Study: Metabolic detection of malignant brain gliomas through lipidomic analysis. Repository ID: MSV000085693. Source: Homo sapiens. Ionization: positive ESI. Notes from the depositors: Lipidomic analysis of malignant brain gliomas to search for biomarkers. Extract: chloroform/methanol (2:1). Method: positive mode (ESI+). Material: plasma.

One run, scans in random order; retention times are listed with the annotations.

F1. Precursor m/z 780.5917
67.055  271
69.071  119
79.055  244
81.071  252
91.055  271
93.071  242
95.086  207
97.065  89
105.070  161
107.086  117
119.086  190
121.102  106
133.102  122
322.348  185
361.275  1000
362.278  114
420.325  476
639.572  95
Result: C45H83NO7P+; most likely C45H82NO7P as [M+H]+. No structure assigned. Elutes at 11.0 min.
Peak assignments: 67.055 = C5H7+; 69.071 = C5H9+; 79.055 = C6H7+; 81.071 = C6H9+; 91.055 = C7H7+; 93.071 = C7H9+; 95.086 = C7H11+; 97.065 = C6H9O+; 105.070 = C8H9+; 107.086 = C8H11+; 119.086 = C9H11+; 121.102 = C9H13+; 133.102 = C10H13+; 322.348 = C22H44N+; 361.275 = C23H37O3+; 420.325 = C22H47NO4P+; 639.572 = C43H75O3+ loss of C2H8NO4P

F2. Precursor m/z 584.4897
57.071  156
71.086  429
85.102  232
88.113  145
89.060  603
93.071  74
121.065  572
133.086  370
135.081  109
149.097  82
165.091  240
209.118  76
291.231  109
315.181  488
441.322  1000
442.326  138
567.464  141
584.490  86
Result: C34H66NO6+; most likely C34H62O6 as [M+NH4]+. No structure assigned. Elutes at 4.7 min.
Peak assignments: 57.071 = C4H9+; 71.086 = C5H11+; 85.102 = C6H13+; 93.071 = C7H9+; 121.065 = C8H9O+; 135.081 = C9H11O+; 149.097 = C10H13O+; 165.091 = C10H13O2+; 209.118 = C12H17O3+; 315.181 = C16H27O6+; 441.322 = C25H45O6+ loss of C9H21N; 567.464 = C34H63O6+ loss of NH3; 584.490 = C34H66NO6+ precursor

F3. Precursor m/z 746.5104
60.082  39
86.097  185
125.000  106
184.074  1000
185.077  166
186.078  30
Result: The ion is C41H74NNaO7P+. Another ion of the same compound would help confirm this. Elutes at 9.0 min.
Peak assignments: 86.097 = C5H12N+

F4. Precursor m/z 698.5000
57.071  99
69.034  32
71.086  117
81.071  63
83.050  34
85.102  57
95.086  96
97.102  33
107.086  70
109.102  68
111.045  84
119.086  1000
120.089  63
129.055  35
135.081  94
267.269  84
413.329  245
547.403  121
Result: C42H68NO7+; most likely C42H64O7 as [M+NH4]+. No structure assigned. Elutes at 6.2 min.
Chance of each structure for C42H64O7 [M+NH4]+: CCCCCCCCCCCCCCCCCC(=O)OCC(O)C1OC(c2ccc(C)c(C)c2)OC2COC(c3ccc(C)c(C)c3)OC21, p=0.47; not listed, p=0.53
Peak assignments: 57.071 = C4H9+; 71.086 = C5H11+; 81.071 = C6H9+; 85.102 = C6H13+; 95.086 = C7H11+; 107.086 = C8H11+; 109.102 = C8H13+; 111.045 = C6H7O2+; 119.086 = C9H11+; 135.081 = C9H11O+; 267.269 = C18H35O+; 413.329 = C24H45O5+; 547.403 = C33H55O6+ loss of C9H13NO

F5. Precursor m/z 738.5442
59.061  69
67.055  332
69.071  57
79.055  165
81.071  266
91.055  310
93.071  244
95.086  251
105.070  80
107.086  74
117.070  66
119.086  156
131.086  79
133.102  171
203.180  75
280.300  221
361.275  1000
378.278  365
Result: The ion is C42H77NO7P+. Elutes at 9.8 min.
Peak assignments: 67.055 = C5H7+; 69.071 = C5H9+; 79.055 = C6H7+; 81.071 = C6H9+; 91.055 = C7H7+; 93.071 = C7H9+; 95.086 = C7H11+; 105.070 = C8H9+; 107.086 = C8H11+; 117.070 = C9H9+; 119.086 = C9H11+; 131.086 = C10H11+; 133.102 = C10H13+; 203.180 = C15H23+; 280.300 = C19H38N+; 361.275 = C23H37O3+; 378.278 = C19H41NO4P+

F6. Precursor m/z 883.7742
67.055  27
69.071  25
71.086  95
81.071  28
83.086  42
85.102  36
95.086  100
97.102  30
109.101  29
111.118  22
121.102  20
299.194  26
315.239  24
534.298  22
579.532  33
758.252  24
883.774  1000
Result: C55H104NaO6+; most likely C55H104O6 as [M+Na]+. No structure assigned. Elutes at 13.7 min.
Peak assignments: 67.055 = C5H7+; 69.071 = C5H9+; 71.086 = C5H11+; 81.071 = C6H9+; 83.086 = C6H11+; 85.102 = C6H13+; 95.086 = C7H11+; 97.102 = C7H13+; 109.101 = C8H13+; 111.118 = C8H15+; 121.102 = C9H13+; 883.774 = C55H104NaO6+ precursor

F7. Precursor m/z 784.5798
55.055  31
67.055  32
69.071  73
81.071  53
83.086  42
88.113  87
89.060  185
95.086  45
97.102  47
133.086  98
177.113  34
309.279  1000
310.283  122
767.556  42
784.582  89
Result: C40H82NO13+; most likely C40H78O13 as [M+NH4]+. No structure assigned. Elutes at 2.5 min.
Chance of each structure for C40H78O13 [M+NH4]+: CCCCCCCCC=CCCCCCCCC(=O)OCCOCCOCCOCCOCCOCCOCCOCCOCCOCCOCCO (in silico), p=0.20; not listed, p=0.80
Peak assignments: 69.071 = C5H9+; 81.071 = C6H9+; 83.086 = C6H11+; 89.060 = C4H9O2+; 95.086 = C7H11+; 97.102 = C7H13+; 133.086 = C6H13O3+; 309.279 = C20H37O2+; 767.556 = C40H79O13+ loss of NH3; 784.582 = C40H82NO13+ precursor

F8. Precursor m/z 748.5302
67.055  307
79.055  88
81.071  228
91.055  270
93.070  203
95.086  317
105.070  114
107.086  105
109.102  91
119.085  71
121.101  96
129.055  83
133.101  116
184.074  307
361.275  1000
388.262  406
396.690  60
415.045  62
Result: The ion is C43H75NO7P+. Elutes at 7.8 min.
Peak assignments: 67.055 = C5H7+; 79.055 = C6H7+; 81.071 = C6H9+; 91.055 = C7H7+; 93.070 = C7H9+; 95.086 = C7H11+; 105.070 = C8H9+; 107.086 = C8H11+; 109.102 = C8H13+; 119.085 = C9H11+; 121.101 = C9H13+; 129.055 = C6H9O3+; 133.101 = C10H13+; 184.074 = C5H15NO4P+; 361.275 = C23H37O3+; 388.262 = C20H39NO4P+

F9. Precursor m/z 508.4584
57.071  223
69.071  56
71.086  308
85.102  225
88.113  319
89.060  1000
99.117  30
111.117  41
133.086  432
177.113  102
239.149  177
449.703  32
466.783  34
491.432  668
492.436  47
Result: The ion is C28H62NO6+. Elutes at 4.6 min.
Peak assignments: 57.071 = C4H9+; 69.071 = C5H9+; 71.086 = C5H11+; 85.102 = C6H13+; 111.117 = C8H15+; 239.149 = C10H23O6+; 491.432 = C28H59O6+ loss of NH3

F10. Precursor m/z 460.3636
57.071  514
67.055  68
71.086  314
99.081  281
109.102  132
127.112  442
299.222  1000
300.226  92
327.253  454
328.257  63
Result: The ion is C25H50NO6+. Elutes at 3.9 min.
Peak assignments: 57.071 = C4H9+; 67.055 = C5H7+; 71.086 = C5H11+; 99.081 = C6H11O+; 109.102 = C8H13+; 127.112 = C8H15O+; 299.222 = C17H31O4+ loss of C8H19NO2; 327.253 = C19H35O4+ loss of C6H15NO2

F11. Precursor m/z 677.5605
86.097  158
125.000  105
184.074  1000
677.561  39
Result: [M+H]+ of SM 32:0;O2, C37H77N2O6P (rule-based lipid annotation). Elutes at 6.4 min.
Peak assignments: 86.097 = C5H12N+; 125.000 = C2H6O4P+; 184.074 = C5H15NO4P+; 677.561 = C37H78N2O6P+ precursor

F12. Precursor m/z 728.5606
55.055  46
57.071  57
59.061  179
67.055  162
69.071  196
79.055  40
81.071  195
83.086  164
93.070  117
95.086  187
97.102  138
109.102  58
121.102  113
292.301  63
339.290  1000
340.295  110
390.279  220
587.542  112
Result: C41H79NO7P+; most likely C41H78NO7P as [M+H]+. No structure assigned. Class: Glycerophospholipids. Elutes at 10.6 min.
Peak assignments: 55.055 = C4H7+; 57.071 = C4H9+; 67.055 = C5H7+; 69.071 = C5H9+; 79.055 = C6H7+; 81.071 = C6H9+; 83.086 = C6H11+; 93.070 = C7H9+; 95.086 = C7H11+; 97.102 = C7H13+; 109.102 = C8H13+; 121.102 = C9H13+; 292.301 = C20H38N+; 339.290 = C21H39O3+; 390.279 = C20H41NO4P+; 587.542 = C39H71O3+ loss of C2H8NO4P

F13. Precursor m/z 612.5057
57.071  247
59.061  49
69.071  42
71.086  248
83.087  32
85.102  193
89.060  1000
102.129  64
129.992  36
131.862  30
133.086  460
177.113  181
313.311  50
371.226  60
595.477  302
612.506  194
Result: C32H70NO9+; most likely C32H66O9 as [M+NH4]+. No structure assigned. Elutes at 3.4 min.
Chance of each structure for C32H66O9 [M+NH4]+: CCCCCCCCCCCCCCCCOCCOCCOCCOCCOCCOCCOCCOCCO, p=0.49; not listed, p=0.51
Peak assignments: 57.071 = C4H9+; 69.071 = C5H9+; 71.086 = C5H11+; 85.102 = C6H13+; 313.311 = C20H41O2+; 612.506 = C32H70NO9+ precursor

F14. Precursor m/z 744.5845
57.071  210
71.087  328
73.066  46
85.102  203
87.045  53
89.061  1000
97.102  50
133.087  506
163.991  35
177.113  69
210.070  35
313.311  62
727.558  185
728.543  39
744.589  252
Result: C38H82NO12+; most likely C38H78O12 as [M+NH4]+. No structure assigned. Elutes at 3.1 min.
Chance of each structure for C38H78O12 [M+NH4]+: CCCCCCCCCCCCCCCCOCCOCCOCCOCCOCCOCCOCCOCCOCCOCCOCCO, p=0.44; not listed, p=0.56
Peak assignments: 57.071 = C4H9+; 71.087 = C5H11+; 73.066 = C4H9O+; 85.102 = C6H13+; 87.045 = C4H7O2+; 89.061 = C4H9O2+; 97.102 = C7H13+; 133.087 = C6H13O3+; 177.113 = C8H17O4+; 313.311 = C20H41O2+; 727.558 = C38H79O12+ loss of NH3; 744.589 = C38H82NO12+ precursor

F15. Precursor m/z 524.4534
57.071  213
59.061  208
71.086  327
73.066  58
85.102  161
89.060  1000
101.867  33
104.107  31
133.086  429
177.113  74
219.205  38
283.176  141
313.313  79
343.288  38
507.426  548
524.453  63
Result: C28H62NO7+; most likely C28H58O7 as [M+NH4]+. No structure assigned. Class: Organooxygen compounds. Elutes at 3.5 min.
Chance of each structure for C28H58O7 [M+NH4]+: CCCCCCCCCCCCCCCCOCCOCCOCCOCCOCCOCCO, p=0.49; not listed, p=0.51
Peak assignments: 57.071 = C4H9+; 71.086 = C5H11+; 73.066 = C4H9O+; 85.102 = C6H13+; 283.176 = C12H27O7+; 507.426 = C28H59O7+ loss of NH3; 524.453 = C28H62NO7+ precursor

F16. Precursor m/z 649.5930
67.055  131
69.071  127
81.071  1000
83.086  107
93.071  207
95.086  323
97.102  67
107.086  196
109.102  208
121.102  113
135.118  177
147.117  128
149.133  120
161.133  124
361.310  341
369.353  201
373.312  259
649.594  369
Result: The ion is C45H77O2+. Elutes at 13.4 min.
Peak assignments: 67.055 = C5H7+; 69.071 = C5H9+; 81.071 = C6H9+; 83.086 = C6H11+; 93.071 = C7H9+; 95.086 = C7H11+; 97.102 = C7H13+; 107.086 = C8H11+; 109.102 = C8H13+; 121.102 = C9H13+; 135.118 = C10H15+; 147.117 = C11H15+; 149.133 = C11H17+; 161.133 = C12H17+; 361.310 = C24H41O2+; 369.353 = C27H45+; 373.312 = C25H41O2+; 649.594 = C45H77O2+ precursor

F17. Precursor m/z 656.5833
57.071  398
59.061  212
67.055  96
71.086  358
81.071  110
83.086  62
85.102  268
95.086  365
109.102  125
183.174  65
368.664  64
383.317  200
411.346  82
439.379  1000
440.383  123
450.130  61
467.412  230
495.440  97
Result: Level 3: TG 36:0 | C39H74O6 | [M+NH4]+. Only the total of carbons and double bonds is known. Elutes at 11.6 min.
Peak assignments: 57.071 = C4H9+; 67.055 = C5H7+; 71.086 = C5H11+; 81.071 = C6H9+; 83.086 = C6H11+; 85.102 = C6H13+; 95.086 = C7H11+; 109.102 = C8H13+; 383.317 = C23H43O4+; 439.379 = C27H51O4+; 467.412 = C29H55O4+ loss of C10H23NO2

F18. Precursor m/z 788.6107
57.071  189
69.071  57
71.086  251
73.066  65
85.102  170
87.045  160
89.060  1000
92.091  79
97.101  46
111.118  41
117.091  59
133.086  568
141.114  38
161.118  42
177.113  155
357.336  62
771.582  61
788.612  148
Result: C40H86NO13+; most likely C40H82O13 as [M+NH4]+. No structure assigned. Elutes at 3.1 min.
Chance of each structure for C40H82O13 [M+NH4]+: CCCCCCCCCCCCCCCCOCCOCCOCCOCCOCCOCCOCCOCCOCCOCCOCCOCCO, p=0.30; not listed, p=0.70
Peak assignments: 57.071 = C4H9+; 69.071 = C5H9+; 71.086 = C5H11+; 73.066 = C4H9O+; 85.102 = C6H13+; 87.045 = C4H7O2+; 89.060 = C4H9O2+; 97.101 = C7H13+; 111.118 = C8H15+; 117.091 = C6H13O2+; 133.086 = C6H13O3+; 161.118 = C8H17O3+; 177.113 = C8H17O4+; 788.612 = C40H86NO13+ precursor

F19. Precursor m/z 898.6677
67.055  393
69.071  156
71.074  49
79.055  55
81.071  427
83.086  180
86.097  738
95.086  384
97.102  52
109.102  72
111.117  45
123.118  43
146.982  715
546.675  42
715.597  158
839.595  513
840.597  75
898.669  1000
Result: Lipid PC O-44:6 (C52H94NO7P, [M+Na]+); chains and positions are not fixed. Another ion of the same compound would help confirm this. Elutes at 11.0 min.
Peak assignments: 67.055 = C5H7+; 69.071 = C5H9+; 79.055 = C6H7+; 81.071 = C6H9+; 83.086 = C6H11+; 86.097 = C5H12N+; 95.086 = C7H11+; 97.102 = C7H13+; 109.102 = C8H13+; 111.117 = C8H15+; 123.118 = C9H15+; 146.982 = C2H5NaO4P+; 839.595 = C49H85NaO7P+ loss of C3H9N; 898.669 = C52H94NNaO7P+ precursor

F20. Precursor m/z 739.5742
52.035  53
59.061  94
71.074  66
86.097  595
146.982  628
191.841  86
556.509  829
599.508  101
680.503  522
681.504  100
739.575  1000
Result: C40H81N2NaO6P+; most likely C40H81N2O6P as [M+Na]+. No structure assigned. Class: Sphingolipids. Elutes at 8.3 min.
Peak assignments: 59.061 = C2H7N2+; 86.097 = C5H12N+; 146.982 = C2H5NaO4P+; 556.509 = C35H67NNaO2+ loss of C5H14NO4P; 680.503 = C37H72NNaO6P+ loss of C3H9N; 739.575 = C40H81N2NaO6P+ precursor

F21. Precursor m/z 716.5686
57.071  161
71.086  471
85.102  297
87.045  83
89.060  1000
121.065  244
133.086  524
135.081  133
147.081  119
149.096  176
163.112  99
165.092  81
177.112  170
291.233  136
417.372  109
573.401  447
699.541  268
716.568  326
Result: The ion is C40H78NO9+. Elutes at 4.2 min.
Peak assignments: 57.071 = C4H9+; 71.086 = C5H11+; 85.102 = C6H13+; 87.045 = C4H7O2+; 121.065 = C8H9O+; 135.081 = C9H11O+; 147.081 = C10H11O+; 149.096 = C10H13O+; 163.112 = C11H15O+; 165.092 = C10H13O2+; 291.233 = C19H31O2+; 573.401 = C31H57O9+ loss of C9H21N; 699.541 = C40H75O9+ loss of NH3; 716.568 = C40H78NO9+ precursor

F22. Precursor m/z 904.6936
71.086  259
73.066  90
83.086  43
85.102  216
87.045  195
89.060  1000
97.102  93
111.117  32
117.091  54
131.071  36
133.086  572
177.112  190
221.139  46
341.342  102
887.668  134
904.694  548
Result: C46H98NO15+; most likely C46H94O15 as [M+NH4]+. No structure assigned. Elutes at 3.9 min.
Chance of each structure for C46H94O15 [M+NH4]+: CCCCCCCCCCCCCCCCCCOCCOCCOCCOCCOCCOCCOCCOCCOCCOCCOCCOCCOCCOCCO, p=0.49; not listed, p=0.51
Peak assignments: 71.086 = C5H11+; 73.066 = C4H9O+; 83.086 = C6H11+; 85.102 = C6H13+; 87.045 = C4H7O2+; 89.060 = C4H9O2+; 97.102 = C7H13+; 117.091 = C6H13O2+; 133.086 = C6H13O3+; 177.112 = C8H17O4+; 221.139 = C10H21O5+; 341.342 = C22H45O2+; 887.668 = C46H95O15+ loss of NH3; 904.694 = C46H98NO15+ precursor

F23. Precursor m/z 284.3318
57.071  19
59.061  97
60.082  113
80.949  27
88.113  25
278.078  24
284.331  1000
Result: The ion is C19H42N+. Class: Organonitrogen compounds. Elutes at 5.1 min.
Chance of each structure for C19H42N [M]+: cetrimonium, CCCCCCCCCCCCCCCC[N+](C)(C)C, p=0.30; diethyl-methyl-tetradecylazanium, CCCCCCCCCCCCCC[N+](C)(CC)CC, p=0.05; dimethyl-propyl-tetradecylazanium, CCCCCCCCCCCCCC[N+](C)(C)CCC, p=0.04; not listed, p=0.61
Peak assignments: 57.071 = C4H9+; 60.082 = C3H10N+; 88.113 = C5H14N+ loss of C14H28; 284.331 = C19H42N+ precursor

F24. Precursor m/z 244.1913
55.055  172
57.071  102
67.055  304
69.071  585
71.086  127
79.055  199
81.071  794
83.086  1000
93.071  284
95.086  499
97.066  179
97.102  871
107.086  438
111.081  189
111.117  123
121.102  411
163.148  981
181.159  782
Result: Level 3: related to the [M+H]+ ion of Brassylic acid, O=C(O)CCCCCCCCCCCC(=O)O, with +HN -O (-0.9840 Da). That gives C13H25NO3 ([M+H]+). Reads as O replaced by NH (such as acid to amide). The link is tentative. Elutes at 2.9 min.
Peak assignments: 55.055 = C4H7+ loss of C9H19NO3; 57.071 = C4H9+ loss of C9H17NO3; 67.055 = C5H7+ loss of C8H19NO3; 69.071 = C5H9+ loss of C8H17NO3; 71.086 = C5H11+ loss of C8H15NO3; 79.055 = C6H7+ loss of C7H19NO3; 81.071 = C6H9+ loss of C7H17NO3; 83.086 = C6H11+ loss of C7H15NO3; 93.071 = C7H9+ loss of C6H17NO3; 95.086 = C7H11+ loss of C6H15NO3; 97.066 = C6H9O+ loss of C7H17NO2; 97.102 = C7H13+ loss of C6H13NO3; 107.086 = C8H11+ loss of C5H15NO3; 111.081 = C7H11O+ loss of C6H15NO2; 121.102 = C9H13+ loss of C4H13NO3; 163.148 = C12H19+ loss of CH7NO3; 181.159 = C12H21O+ loss of CH5NO2

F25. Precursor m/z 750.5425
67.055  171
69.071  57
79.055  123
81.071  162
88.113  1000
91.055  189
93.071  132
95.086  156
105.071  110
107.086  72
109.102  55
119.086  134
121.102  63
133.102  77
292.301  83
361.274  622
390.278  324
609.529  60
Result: Lipid PE O-38:6 (C43H76NO7P, [M+H]+); chains and positions are not fixed. Elutes at 9.1 min.
Peak assignments: 67.055 = C5H7+; 69.071 = C5H9+; 79.055 = C6H7+; 81.071 = C6H9+; 88.113 = C5H14N+; 91.055 = C7H7+; 93.071 = C7H9+; 95.086 = C7H11+; 105.071 = C8H9+; 107.086 = C8H11+; 109.102 = C8H13+; 119.086 = C9H11+; 121.102 = C9H13+; 133.102 = C10H13+; 292.301 = C20H38N+; 361.274 = C23H37O3+; 390.278 = C20H41NO4P+; 609.529 = C41H69O3+ loss of C2H8NO4P

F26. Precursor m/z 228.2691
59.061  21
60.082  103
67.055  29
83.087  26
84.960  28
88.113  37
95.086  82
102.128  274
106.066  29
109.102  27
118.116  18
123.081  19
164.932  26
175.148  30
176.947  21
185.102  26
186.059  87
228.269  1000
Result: The ion is C15H34N+. Elutes at 6.0 min.
Peak assignments: 83.087 = C6H11+ loss of C9H23N; 228.269 = C15H34N+ precursor

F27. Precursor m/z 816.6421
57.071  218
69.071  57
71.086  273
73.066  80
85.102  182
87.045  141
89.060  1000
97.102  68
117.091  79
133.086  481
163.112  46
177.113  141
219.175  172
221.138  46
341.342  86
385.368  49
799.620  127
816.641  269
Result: C42H90NO13+; most likely C42H86O13 as [M+NH4]+. No structure assigned. Elutes at 4.1 min.
Chance of each structure for C42H86O13 [M+NH4]+: CCCCCCCCCCCCCCCCCCOCCOCCOCCOCCOCCOCCOCCOCCOCCOCCOCCOCCO, p=0.49; not listed, p=0.51
Peak assignments: 57.071 = C4H9+; 69.071 = C5H9+; 71.086 = C5H11+; 73.066 = C4H9O+; 85.102 = C6H13+; 87.045 = C4H7O2+; 89.060 = C4H9O2+; 97.102 = C7H13+; 117.091 = C6H13O2+; 133.086 = C6H13O3+; 163.112 = C11H15O+; 177.113 = C8H17O4+; 219.175 = C15H23O+; 341.342 = C22H45O2+; 799.620 = C42H87O13+ loss of NH3; 816.641 = C42H90NO13+ precursor

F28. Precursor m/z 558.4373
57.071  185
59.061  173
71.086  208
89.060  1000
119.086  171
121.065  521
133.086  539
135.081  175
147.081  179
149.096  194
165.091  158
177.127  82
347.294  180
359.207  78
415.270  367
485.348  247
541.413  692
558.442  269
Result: C31H60NO7+; most likely C31H56O7 as [M+NH4]+. No structure assigned. Elutes at 2.4 min.
Peak assignments: 57.071 = C4H9+; 71.086 = C5H11+; 119.086 = C9H11+; 121.065 = C8H9O+; 135.081 = C9H11O+; 147.081 = C10H11O+; 149.096 = C10H13O+; 165.091 = C10H13O2+; 177.127 = C12H17O+; 359.207 = C18H31O7+ loss of C13H29N; 415.270 = C22H39O7+ loss of C9H21N; 485.348 = C27H49O7+ loss of C4H11N; 541.413 = C31H57O7+ loss of NH3; 558.442 = C31H60NO7+ precursor
